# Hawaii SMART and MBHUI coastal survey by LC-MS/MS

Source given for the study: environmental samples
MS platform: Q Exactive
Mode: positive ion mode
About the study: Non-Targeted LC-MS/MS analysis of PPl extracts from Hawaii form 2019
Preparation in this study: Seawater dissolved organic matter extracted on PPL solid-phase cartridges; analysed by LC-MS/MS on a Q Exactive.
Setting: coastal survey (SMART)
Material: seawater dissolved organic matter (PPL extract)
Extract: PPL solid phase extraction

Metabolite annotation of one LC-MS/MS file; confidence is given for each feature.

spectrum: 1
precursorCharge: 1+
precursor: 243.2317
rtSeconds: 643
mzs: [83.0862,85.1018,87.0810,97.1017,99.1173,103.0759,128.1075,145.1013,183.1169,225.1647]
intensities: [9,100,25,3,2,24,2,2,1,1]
annotation: ["C6H11+","C6H13+","C5H11O+",null,null,"C5H11O2+",null,null,null,null]
-> The ion is C15H31O2+. (p = 1.00)

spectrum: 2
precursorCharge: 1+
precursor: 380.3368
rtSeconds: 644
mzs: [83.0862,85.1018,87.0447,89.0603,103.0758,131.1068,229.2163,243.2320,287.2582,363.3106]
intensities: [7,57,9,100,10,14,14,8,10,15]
annotation: ["C6H11+","C6H13+","C4H7O2+",null,"C5H11O2+","C7H15O2+",null,null,"C17H35O3+ (loss of C3H11NO2)","C20H43O5+ (loss of NH3)"]
-> [M+NH4]+ of C20H42O5: 3,6,9,12-Tetraoxatetracosan-1-ol, CCCCCCCCCCCCOCCOCCOCCOCCO, or an isomer much like it. Class: Organooxygen compounds. (p = 0.91).
Candidates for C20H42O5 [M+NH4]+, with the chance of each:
  3,6,9,12-Tetraoxatetracosan-1-ol, CCCCCCCCCCCCOCCOCCOCCOCCO: 0.32
  CCCCCCCCCCOCCOCCOCC(C)OCC(C)O (in silico): 0.07
  other: 0.61

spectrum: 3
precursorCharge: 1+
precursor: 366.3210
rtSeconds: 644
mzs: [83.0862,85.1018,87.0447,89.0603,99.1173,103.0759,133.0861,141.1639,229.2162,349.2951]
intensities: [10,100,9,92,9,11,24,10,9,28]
annotation: ["C6H11+","C6H13+","C4H7O2+",null,"C7H15+","C5H11O2+",null,"C10H21+",null,"C19H41O5+ (loss of NH3)"]
-> Ion C19H44NO5+, likely [M+NH4]+ of C19H40O5; structure open. Class: Organooxygen compounds. (p = 0.99)

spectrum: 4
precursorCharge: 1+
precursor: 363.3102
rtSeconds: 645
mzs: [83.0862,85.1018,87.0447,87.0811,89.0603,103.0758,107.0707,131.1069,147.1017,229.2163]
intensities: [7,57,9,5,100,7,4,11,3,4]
annotation: ["C6H11+","C6H13+","C4H7O2+","C5H11O+",null,"C5H11O2+",null,"C7H15O2+",null,"C14H29O2+"]
-> The ion is C20H43O5+. Class: Organooxygen compounds. (p = 1.00)

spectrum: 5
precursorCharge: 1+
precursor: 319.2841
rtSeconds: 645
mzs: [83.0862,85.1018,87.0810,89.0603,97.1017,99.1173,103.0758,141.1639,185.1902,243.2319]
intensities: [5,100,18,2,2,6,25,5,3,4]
annotation: ["C6H11+","C6H13+","C5H11O+",null,null,"C7H15+","C5H11O2+","C10H21+",null,null]
-> The ion is C18H39O4+. Class: Organooxygen compounds. (p = 1.00)

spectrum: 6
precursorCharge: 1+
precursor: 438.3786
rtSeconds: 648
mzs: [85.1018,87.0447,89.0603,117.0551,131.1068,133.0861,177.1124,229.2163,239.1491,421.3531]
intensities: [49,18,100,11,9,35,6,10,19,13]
annotation: ["C6H13+","C4H7O2+",null,"C5H9O3+","C7H15O2+",null,null,"C14H29O2+","C10H23O6+","C23H49O6+ (loss of NH3)"]
-> Ion C23H52NO6+, likely [M+NH4]+ of C23H48O6; structure open. Class: Organooxygen compounds. (p = 0.95).
Candidates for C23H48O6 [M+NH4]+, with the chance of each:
  2-[2-[2-[2-(2-tridecoxyethoxy)ethoxy]ethoxy]ethoxy]ethanol, CCCCCCCCCCCCCOCCOCCOCCOCCOCCO: 0.30
  other: 0.70

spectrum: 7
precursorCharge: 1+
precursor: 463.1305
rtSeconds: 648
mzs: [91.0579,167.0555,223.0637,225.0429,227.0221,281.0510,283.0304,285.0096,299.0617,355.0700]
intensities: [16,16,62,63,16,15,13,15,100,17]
annotation: ["C4H11S+",null,null,null,null,"C16H11NO2S+•","C15H9NO3S+•",null,"C16H13NO3S+•","C19H10F3N2O2+"]
-> Level 2: C23H25F3N2O5S | [M+H-2H2O]+ | c12c(cccc1S(=O)(=O)N1C(C)CN(c3ccc(OC(F)(F)F)cc3)CC1C)CC(C(=O)O)C2

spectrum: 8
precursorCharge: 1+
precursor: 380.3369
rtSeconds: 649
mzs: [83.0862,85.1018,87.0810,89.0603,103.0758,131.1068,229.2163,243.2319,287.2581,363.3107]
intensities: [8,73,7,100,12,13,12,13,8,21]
annotation: ["C6H11+","C6H13+","C5H11O+",null,"C5H11O2+","C7H15O2+",null,null,"C17H35O3+ (loss of C3H11NO2)","C20H43O5+ (loss of NH3)"]
-> [M+NH4]+ of C20H42O5: 3,6,9,12-Tetraoxatetracosan-1-ol, CCCCCCCCCCCCOCCOCCOCCOCCO, or an isomer much like it. Class: Organooxygen compounds. (p = 0.91).
Candidates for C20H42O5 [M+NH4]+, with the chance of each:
  3,6,9,12-Tetraoxatetracosan-1-ol, CCCCCCCCCCCCOCCOCCOCCOCCO: 0.32
  CCCCCCCCCCOCCOCCOCC(C)OCC(C)O (in silico): 0.07
  other: 0.61

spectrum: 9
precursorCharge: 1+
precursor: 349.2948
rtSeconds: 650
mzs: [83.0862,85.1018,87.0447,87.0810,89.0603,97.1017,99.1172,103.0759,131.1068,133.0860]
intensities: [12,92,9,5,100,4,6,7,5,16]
annotation: ["C6H11+","C6H13+","C4H7O2+","C5H11O+",null,null,"C7H15+","C5H11O2+","C7H15O2+",null]
-> The ion is C19H41O5+. Class: Organooxygen compounds. (p = 1.00)

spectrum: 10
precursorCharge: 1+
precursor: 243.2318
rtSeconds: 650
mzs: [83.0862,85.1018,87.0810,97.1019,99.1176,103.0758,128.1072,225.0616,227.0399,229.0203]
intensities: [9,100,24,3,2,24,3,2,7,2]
annotation: ["C6H11+","C6H13+","C5H11O+",null,null,"C5H11O2+",null,null,null,null]
-> The ion is C15H31O2+. (p = 1.00)

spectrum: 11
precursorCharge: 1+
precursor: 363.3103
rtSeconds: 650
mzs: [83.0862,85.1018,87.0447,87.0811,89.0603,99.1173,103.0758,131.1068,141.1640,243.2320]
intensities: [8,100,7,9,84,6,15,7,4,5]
annotation: ["C6H11+","C6H13+","C4H7O2+","C5H11O+",null,"C7H15+","C5H11O2+","C7H15O2+","C10H21+","C15H31O2+"]
-> Ion C20H43O5+, likely [M+H]+ of C20H42O5; structure open. (p = 0.99)

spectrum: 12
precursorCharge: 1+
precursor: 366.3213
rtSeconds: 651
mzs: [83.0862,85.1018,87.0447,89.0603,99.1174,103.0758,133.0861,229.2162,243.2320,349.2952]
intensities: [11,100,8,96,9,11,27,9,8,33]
annotation: ["C6H11+","C6H13+","C4H7O2+",null,"C7H15+","C5H11O2+",null,null,null,"C19H41O5+ (loss of NH3)"]
-> Ion C19H44NO5+, likely [M+NH4]+ of C19H40O5; structure open. Class: Organooxygen compounds. (p = 0.99)

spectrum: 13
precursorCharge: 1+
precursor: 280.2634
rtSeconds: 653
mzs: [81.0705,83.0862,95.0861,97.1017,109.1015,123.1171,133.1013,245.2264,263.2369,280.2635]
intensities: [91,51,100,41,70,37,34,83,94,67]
annotation: ["C6H9+","C6H11+","C7H11+","C7H13+","C8H13+","C9H15+","C10H13+","C18H29+ (loss of H2O + NH3)","C18H31O+ (loss of NH3)","precursor"]
-> The ion is C18H34NO+. Class: Fatty Acyls. (p = 0.99)

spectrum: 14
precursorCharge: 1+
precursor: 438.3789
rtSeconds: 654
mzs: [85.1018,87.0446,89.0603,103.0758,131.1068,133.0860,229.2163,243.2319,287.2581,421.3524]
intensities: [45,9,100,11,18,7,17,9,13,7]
annotation: ["C6H13+","C4H7O2+",null,"C5H11O2+","C7H15O2+",null,"C14H29O2+",null,null,"C23H49O6+ (loss of NH3)"]
-> Ion C23H52NO6+, likely [M+NH4]+ of C23H48O6; structure open. Class: Organooxygen compounds. (p = 0.96)

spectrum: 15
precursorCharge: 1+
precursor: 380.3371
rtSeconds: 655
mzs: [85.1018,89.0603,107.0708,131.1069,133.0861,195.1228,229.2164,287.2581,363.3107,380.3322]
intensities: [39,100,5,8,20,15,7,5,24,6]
annotation: ["C6H13+",null,"C4H11O3+","C7H15O2+",null,"C8H19O5+",null,"C17H35O3+ (loss of C3H11NO2)","C20H43O5+ (loss of NH3)",null]
-> [M+NH4]+ of C20H42O5: 3,6,9,12-Tetraoxatetracosan-1-ol, CCCCCCCCCCCCOCCOCCOCCOCCO, or an isomer much like it. Class: Organooxygen compounds. (p = 0.91).
Candidates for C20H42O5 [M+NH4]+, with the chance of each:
  3,6,9,12-Tetraoxatetracosan-1-ol, CCCCCCCCCCCCOCCOCCOCCOCCO: 0.32
  CCCCCCCCCCOCCOCCOCC(C)OCC(C)O (in silico): 0.07
  other: 0.61

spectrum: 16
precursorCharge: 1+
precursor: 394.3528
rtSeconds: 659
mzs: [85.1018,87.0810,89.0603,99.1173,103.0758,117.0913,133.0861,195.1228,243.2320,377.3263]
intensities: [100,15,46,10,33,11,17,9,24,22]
annotation: ["C6H13+","C5H11O+",null,"C7H15+","C5H11O2+","C6H13O2+",null,"C8H19O5+",null,"C21H45O5+ (loss of NH3)"]
-> Ion C21H48NO5+, likely [M+NH4]+ of C21H44O5; structure open. (p = 0.96).
Candidates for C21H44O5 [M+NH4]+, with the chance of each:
  CCCCCCCCCCOCCOCC(C)OCC(C)OCC(C)O (in silico): 0.10
  other: 0.90

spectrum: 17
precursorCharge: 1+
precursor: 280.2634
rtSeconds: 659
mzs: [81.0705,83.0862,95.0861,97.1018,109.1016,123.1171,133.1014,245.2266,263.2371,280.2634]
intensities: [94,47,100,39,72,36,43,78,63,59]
annotation: ["C6H9+","C6H11+","C7H11+","C7H13+","C8H13+","C9H15+","C10H13+","C18H29+ (loss of H2O + NH3)","C18H31O+ (loss of NH3)","precursor"]
-> The ion is C18H34NO+. Class: Fatty Acyls. (p = 0.99)

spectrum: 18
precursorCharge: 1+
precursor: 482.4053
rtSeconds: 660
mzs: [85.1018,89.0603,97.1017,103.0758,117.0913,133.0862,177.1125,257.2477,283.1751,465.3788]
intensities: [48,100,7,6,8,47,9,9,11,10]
annotation: ["C6H13+",null,"C7H13+","C5H11O2+","C6H13O2+",null,null,"C16H33O2+","C12H27O7+","C25H53O7+ (loss of NH3)"]
-> Ion C25H56NO7+, likely [M+NH4]+ of C25H52O7; structure open. Class: Organooxygen compounds. (p = 0.95).
Candidates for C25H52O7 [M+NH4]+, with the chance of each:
  CCCCCCCCCCCCCOCCOCCOCCOCCOCCOCCO: 0.30
  CC(C)CCCCCCCCCCOCCOCCOCCOCCOCCOCCO: 0.09
  other: 0.61

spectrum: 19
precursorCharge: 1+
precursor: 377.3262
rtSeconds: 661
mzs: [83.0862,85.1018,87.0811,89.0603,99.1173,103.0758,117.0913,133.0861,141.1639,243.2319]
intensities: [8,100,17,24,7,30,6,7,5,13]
annotation: ["C6H11+","C6H13+","C5H11O+",null,"C7H15+","C5H11O2+","C6H13O2+",null,"C10H21+","C15H31O2+"]
-> Ion C21H45O5+, likely [M+H]+ of C21H44O5; structure open. Class: Organooxygen compounds. (p = 0.96)

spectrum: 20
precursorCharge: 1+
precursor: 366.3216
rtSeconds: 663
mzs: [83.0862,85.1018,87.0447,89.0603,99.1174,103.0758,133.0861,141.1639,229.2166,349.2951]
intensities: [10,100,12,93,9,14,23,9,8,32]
annotation: ["C6H11+","C6H13+","C4H7O2+",null,"C7H15+","C5H11O2+",null,"C10H21+",null,"C19H41O5+ (loss of NH3)"]
-> Ion C19H44NO5+, likely [M+NH4]+ of C19H40O5; structure open. (p = 0.99)

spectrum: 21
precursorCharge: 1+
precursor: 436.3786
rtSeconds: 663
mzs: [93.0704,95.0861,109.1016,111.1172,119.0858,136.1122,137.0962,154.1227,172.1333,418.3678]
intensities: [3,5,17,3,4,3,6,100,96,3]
annotation: ["C7H9+","C7H11+","C8H13+","C8H15+",null,null,null,"C9H16NO+","C9H18NO2+",null]
-> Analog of FA 18:1 amide of gamma-aminobutyric acid; mass difference +68.0626, +C5H8. 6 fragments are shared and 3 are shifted. Formula C27H49NO3, [M+H]+. The formula is firmer than the structure.

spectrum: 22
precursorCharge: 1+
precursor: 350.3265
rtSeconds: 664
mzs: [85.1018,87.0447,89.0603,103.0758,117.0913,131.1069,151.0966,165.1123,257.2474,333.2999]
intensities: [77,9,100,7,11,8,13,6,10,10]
annotation: ["C6H13+","C4H7O2+",null,"C5H11O2+","C6H13O2+","C7H15O2+","C6H15O4+","C7H17O4+","C16H33O2+ (loss of C3H11NO2)","C19H41O4+ (loss of NH3)"]
-> Ion C19H44NO4+, likely [M+NH4]+ of C19H40O4; structure open. Class: Organooxygen compounds. (p = 0.96).
Candidates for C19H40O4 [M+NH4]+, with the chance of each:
  2-[2-(2-tridecoxyethoxy)ethoxy]ethanol, CCCCCCCCCCCCCOCCOCCOCCO: 0.46
  2-[2-[2-(11-methyldodecoxy)ethoxy]ethoxy]ethanol, CC(C)CCCCCCCCCCOCCOCCOCCO: 0.05
  CCCCCCCCCCCCOCCCOCCOCCO (in silico): 0.03
  other: 0.46

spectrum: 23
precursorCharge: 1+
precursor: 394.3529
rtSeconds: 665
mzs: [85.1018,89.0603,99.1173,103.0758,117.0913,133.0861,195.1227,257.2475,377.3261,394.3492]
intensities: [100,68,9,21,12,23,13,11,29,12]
annotation: ["C6H13+",null,"C7H15+","C5H11O2+","C6H13O2+",null,"C8H19O5+",null,"C21H45O5+ (loss of NH3)","precursor"]
-> Ion C21H48NO5+, likely [M+NH4]+ of C21H44O5; structure open. Class: Organooxygen compounds. (p = 0.98).
Candidates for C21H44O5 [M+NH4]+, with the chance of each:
  2-[2-[2-(2-tridecoxyethoxy)ethoxy]ethoxy]ethanol, CCCCCCCCCCCCCOCCOCCOCCOCCO: 0.27
  CCCCCCCCCCCCOCCCOCCOCCOCCO (in silico): 0.04
  other: 0.69

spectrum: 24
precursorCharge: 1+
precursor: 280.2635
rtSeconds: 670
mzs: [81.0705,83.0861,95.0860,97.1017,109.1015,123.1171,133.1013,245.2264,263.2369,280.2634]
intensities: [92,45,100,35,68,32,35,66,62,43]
annotation: ["C6H9+","C6H11+","C7H11+","C7H13+","C8H13+","C9H15+","C10H13+","C18H29+ (loss of H2O + NH3)","C18H31O+ (loss of NH3)","precursor"]
-> The ion is C18H34NO+. (p = 0.99)

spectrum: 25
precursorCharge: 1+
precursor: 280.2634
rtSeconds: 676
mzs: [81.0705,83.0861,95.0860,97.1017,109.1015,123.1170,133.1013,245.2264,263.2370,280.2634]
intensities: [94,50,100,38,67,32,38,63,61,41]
annotation: ["C6H9+","C6H11+","C7H11+","C7H13+","C8H13+","C9H15+","C10H13+","C18H29+ (loss of H2O + NH3)","C18H31O+ (loss of NH3)","precursor"]
-> The ion is C18H34NO+. Class: Fatty Acyls. (p = 0.99)

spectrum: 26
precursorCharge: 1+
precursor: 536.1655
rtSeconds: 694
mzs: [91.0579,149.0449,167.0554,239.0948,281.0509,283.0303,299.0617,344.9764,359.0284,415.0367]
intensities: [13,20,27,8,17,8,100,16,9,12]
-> Not annotated.

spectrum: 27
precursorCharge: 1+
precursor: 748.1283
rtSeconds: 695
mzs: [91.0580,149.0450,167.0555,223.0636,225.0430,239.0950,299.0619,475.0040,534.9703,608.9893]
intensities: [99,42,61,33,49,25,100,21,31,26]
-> No annotation.

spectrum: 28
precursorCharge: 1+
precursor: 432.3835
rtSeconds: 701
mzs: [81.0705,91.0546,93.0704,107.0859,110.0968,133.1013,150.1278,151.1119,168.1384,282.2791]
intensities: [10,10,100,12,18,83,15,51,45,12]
annotation: ["C6H9+","C7H7+","C7H9+","C8H11+","C7H12N+","C10H13+","C10H16N+","C10H15O+","C10H18NO+","C18H36NO+"]
-> Ion C28H50NO2+, likely [M+H]+ of C28H49NO2; structure open. (p = 0.77)

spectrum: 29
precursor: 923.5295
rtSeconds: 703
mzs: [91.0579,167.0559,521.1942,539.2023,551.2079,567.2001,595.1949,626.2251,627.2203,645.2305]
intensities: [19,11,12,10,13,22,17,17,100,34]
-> Unknown.

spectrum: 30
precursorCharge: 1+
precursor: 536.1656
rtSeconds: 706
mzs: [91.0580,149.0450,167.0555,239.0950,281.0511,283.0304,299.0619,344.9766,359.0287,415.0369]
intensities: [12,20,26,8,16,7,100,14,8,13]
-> Unassigned.

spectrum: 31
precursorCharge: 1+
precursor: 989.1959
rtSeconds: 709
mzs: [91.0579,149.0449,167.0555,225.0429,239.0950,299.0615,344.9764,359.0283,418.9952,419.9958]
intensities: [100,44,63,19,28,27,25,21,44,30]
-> No confident match or formula.

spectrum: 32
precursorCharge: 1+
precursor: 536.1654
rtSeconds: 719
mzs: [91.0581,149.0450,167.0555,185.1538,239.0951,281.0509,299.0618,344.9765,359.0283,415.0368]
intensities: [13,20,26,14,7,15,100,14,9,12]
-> No confident match or formula.

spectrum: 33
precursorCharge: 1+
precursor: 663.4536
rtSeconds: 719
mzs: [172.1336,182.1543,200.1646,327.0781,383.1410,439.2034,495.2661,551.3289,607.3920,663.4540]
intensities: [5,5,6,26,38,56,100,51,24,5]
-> No confident match or formula.

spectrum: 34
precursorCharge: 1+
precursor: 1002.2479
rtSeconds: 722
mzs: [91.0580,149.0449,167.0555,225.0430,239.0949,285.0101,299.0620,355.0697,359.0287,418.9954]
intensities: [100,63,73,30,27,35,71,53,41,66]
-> No confident match or formula.

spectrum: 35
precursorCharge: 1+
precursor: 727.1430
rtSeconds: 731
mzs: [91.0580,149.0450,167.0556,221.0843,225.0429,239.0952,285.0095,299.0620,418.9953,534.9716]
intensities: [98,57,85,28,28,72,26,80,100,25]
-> Unknown.

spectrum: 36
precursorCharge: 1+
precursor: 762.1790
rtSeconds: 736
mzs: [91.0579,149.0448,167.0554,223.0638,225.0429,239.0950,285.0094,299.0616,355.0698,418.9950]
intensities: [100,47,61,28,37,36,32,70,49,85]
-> Not annotated.

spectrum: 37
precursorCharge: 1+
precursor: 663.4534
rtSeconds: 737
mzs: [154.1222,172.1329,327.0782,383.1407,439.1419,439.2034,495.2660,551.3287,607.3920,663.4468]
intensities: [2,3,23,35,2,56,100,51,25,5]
annotation: [null,null,null,"C22H24O4P+",null,"C26H32O4P+","C30H40O4P+","C34H48O4P+","C38H56O4P+ (loss of C4H8)",null]
-> Tris(2,4-di-tert-butylphenyl)phosphate, C42H63O4P, [M+H]+, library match (level 2). SMILES CC(C)(C)c1ccc(OP(=O)(Oc2ccc(C(C)(C)C)cc2C(C)(C)C)Oc2ccc(C(C)(C)C)cc2C(C)(C)C)c(C(C)(C)C)c1
